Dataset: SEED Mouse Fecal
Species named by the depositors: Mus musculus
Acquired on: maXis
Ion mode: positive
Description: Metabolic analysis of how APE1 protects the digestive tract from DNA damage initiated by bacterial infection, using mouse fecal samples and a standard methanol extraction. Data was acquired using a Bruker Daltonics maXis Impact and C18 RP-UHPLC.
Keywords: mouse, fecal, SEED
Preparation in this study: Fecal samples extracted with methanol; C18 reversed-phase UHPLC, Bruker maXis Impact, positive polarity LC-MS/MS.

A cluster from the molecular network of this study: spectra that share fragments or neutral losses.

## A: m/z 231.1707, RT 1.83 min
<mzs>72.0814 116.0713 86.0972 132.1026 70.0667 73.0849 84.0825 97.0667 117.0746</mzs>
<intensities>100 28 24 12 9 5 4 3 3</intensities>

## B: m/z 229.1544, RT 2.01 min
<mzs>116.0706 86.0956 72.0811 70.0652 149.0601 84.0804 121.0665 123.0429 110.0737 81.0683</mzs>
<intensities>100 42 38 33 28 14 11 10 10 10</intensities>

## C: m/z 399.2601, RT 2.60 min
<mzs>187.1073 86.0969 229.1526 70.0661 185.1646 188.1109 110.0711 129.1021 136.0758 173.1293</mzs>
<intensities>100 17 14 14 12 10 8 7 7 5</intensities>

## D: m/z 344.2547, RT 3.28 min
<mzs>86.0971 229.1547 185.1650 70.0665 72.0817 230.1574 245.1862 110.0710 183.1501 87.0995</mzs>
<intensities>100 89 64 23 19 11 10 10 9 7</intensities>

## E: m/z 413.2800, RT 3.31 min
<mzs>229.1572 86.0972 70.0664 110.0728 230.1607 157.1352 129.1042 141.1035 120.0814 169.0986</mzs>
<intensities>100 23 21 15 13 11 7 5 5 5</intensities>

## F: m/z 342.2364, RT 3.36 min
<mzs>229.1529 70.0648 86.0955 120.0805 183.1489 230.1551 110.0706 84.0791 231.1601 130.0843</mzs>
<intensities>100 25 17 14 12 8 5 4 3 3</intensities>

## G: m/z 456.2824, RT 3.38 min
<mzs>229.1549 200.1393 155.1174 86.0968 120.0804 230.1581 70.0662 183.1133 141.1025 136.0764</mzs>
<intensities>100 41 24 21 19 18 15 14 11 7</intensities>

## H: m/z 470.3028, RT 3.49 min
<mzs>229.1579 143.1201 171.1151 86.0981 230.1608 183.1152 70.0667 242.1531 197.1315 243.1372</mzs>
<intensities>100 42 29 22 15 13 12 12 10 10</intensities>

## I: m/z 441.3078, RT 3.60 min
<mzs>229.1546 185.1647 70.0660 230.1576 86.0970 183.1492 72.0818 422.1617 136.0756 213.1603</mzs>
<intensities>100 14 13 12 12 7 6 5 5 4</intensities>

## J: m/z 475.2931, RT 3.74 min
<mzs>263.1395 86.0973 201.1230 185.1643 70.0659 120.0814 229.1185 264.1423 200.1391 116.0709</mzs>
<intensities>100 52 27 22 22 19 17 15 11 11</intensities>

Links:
I - F: 99.0714 (+C5H9NO)
G - F: 114.0460 (+C4H6N2O2)
I - D: 97.0531 (+C5H7NO)
I - C: 42.0477 (+C3H6)
I - E: 28.0278 (+C2H4)
H - G: 14.0204 (+CH2)
D - A: 113.0840 (+C6H11NO)
J - C: 76.0330 (+C6H4)
A - B: 2.0163 (+H2)

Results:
F: [M+H]+ of C17H31N3O4. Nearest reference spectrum diprotin A, CCC(C)C(N)C(=O)N1CCCC1C(=O)NC(C(=O)O)C(C)CC; the fit is partial, so an isomer is as likely. (Carboxylic acids and derivatives)
I: C22H41N4O5+; most likely C22H40N4O5 as [M+H]+. No structure assigned.
G: Composition C21H38N5O6+; not identified further.
D: C17H34N3O4+; most likely C17H33N3O4 as [M+H]+. No structure assigned. Class: Polypeptides. (p = 0.97)
C: C19H35N4O5+; most likely C19H34N4O5 as [M+H]+. No structure assigned. Class: Polypeptides.
E: C20H37N4O5+; most likely C20H36N4O5 as [M+H]+. No structure assigned. Class: Polypeptides.
H: C22H40N5O6+; most likely C22H39N5O6 as [M+H]+. No structure assigned.
A: Assigned ions: 132.1026 C6H14NO2+, 116.0713 C5H10NO2+, 86.0972 C5H12N+, 72.0814 C4H10N+, 70.0667 C4H8N+. C11H23N2O3+; most likely C11H22N2O3 as [M+H]+. No structure assigned. Class: Carboxylic acids and derivatives. (p = 0.98)
J: C25H39N4O5+; most likely C25H38N4O5 as [M+H]+. No structure assigned. Class: Polypeptides. (p = 0.96)
B: C11H21N2O3+; most likely C11H20N2O3 as [M+H]+. No structure assigned. Class: Carboxylic acids and derivatives.
